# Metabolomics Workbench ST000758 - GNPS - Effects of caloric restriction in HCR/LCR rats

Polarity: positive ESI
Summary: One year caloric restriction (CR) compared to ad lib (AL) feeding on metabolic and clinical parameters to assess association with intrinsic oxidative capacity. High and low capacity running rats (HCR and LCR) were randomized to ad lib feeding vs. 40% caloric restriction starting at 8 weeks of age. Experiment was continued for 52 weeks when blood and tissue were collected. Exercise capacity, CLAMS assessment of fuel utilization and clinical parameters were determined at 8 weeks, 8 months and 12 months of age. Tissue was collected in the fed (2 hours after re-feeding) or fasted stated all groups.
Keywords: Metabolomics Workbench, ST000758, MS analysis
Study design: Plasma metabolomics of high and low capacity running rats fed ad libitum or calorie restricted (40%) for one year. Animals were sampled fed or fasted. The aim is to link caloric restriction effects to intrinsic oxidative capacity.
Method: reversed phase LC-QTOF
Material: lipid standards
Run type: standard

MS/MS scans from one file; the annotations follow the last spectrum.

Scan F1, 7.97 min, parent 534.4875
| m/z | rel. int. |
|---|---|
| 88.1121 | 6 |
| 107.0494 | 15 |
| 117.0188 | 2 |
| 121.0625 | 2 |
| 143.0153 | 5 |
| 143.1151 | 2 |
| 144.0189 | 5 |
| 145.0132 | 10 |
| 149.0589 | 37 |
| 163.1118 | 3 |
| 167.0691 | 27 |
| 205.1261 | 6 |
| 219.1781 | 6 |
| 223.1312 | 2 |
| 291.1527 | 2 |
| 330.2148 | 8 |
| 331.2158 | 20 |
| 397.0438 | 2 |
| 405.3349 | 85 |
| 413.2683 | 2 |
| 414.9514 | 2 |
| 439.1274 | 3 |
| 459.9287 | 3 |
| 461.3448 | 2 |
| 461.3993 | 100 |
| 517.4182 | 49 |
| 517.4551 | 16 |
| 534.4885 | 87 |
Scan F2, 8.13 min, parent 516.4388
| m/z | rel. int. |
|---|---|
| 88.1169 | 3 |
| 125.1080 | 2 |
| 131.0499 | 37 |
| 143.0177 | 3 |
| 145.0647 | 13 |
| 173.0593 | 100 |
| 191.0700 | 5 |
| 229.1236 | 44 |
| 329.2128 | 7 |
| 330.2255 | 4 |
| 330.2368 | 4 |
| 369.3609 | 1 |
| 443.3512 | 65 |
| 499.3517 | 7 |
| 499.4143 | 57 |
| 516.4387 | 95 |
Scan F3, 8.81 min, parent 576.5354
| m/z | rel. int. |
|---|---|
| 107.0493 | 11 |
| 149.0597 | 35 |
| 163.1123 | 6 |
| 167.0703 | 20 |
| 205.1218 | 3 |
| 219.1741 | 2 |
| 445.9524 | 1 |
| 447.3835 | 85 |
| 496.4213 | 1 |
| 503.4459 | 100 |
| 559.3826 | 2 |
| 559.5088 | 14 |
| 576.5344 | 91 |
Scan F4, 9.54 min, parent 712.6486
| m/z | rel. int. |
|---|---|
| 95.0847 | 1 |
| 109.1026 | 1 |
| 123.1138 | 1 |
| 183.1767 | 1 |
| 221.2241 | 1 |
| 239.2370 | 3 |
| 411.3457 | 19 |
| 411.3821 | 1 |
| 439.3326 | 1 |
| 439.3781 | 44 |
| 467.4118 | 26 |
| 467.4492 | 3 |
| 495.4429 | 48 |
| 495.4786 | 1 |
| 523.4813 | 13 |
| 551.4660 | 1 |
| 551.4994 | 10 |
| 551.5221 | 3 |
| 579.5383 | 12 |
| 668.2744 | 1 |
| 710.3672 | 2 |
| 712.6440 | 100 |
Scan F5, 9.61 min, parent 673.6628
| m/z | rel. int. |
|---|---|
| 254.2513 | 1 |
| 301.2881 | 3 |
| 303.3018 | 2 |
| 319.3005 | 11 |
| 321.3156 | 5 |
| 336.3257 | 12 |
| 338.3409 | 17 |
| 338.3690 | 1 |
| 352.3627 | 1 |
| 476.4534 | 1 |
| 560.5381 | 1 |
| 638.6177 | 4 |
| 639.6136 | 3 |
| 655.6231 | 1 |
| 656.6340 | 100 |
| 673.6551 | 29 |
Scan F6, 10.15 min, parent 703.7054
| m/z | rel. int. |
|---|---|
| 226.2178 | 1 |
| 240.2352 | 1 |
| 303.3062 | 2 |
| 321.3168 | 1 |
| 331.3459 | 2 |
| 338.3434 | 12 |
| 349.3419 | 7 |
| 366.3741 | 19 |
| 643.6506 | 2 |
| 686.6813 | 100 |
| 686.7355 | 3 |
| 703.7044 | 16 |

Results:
F1 (534.4875): Ion C34H64NO3+, likely [M+NH4]+ of C34H60O3; structure open.
Candidates for C34H60O3 [M+NH4]+, with the chance of each: heptadecyl 3-(3,5-ditert-butyl-4-hydroxyphenyl)propanoate, CCCCCCCCCCCCCCCCCOC(=O)CCc1cc(C(C)(C)C)c(O)c(C(C)(C)C)c1, p=48%; none of these, p=52%
Assigned peaks: 107.0494: C7H7O+; 149.0589: C9H9O2+; 167.0691: C9H11O3+; 405.3349: C26H45O3+; 461.3993: C30H53O3+ loss of C4H11N; 534.4885: precursor
F2 (516.4388): Composition C33H58NO3+; not identified further.
Assigned peaks: 131.0499: C9H7O+; 145.0647: C10H9O+; 173.0593: C11H9O2+; 191.0700: C11H11O3+; 229.1236: C15H17O2+; 443.3512: C29H47O3+ loss of C4H11N; 499.4143: C33H55O3+ loss of NH3; 516.4387: precursor
F3 (576.5354): Composition C37H70NO3+; not identified further.
Assigned peaks: 107.0493: C7H7O+; 149.0597: C9H9O2+; 163.1123: C11H15O+; 167.0703: C9H11O3+; 447.3835: C29H51O3+; 503.4459: C33H59O3+ loss of C4H11N; 559.5088: C37H67O3+ loss of NH3; 576.5344: precursor
F4 (712.6486): Composition C43H86NO6+; not identified further.
Assigned peaks: 239.2370: C16H31O+; 411.3457: C25H47O4+; 439.3781: C27H51O4+; 467.4118: C29H55O4+; 467.4492: C30H59O3+; 495.4429: C31H59O4+; 551.4994: C35H67O4+; 712.6440: precursor
F5 (673.6628): Formula only (level 4): ion C44H85N2O2+; adduct uncertain.
Assigned peaks: 319.3005: C22H39O+; 321.3156: C22H41O+; 336.3257: C22H42NO+; 338.3409: C22H44NO+; 656.6340: C44H82NO2+ loss of NH3; 673.6551: precursor
F6 (703.7054): Level 4: C46H91N2O2+.
Assigned peaks: 338.3434: C22H44NO+; 366.3741: C24H48NO+; 686.6813: C46H88NO2+ loss of NH3; 703.7044: precursor
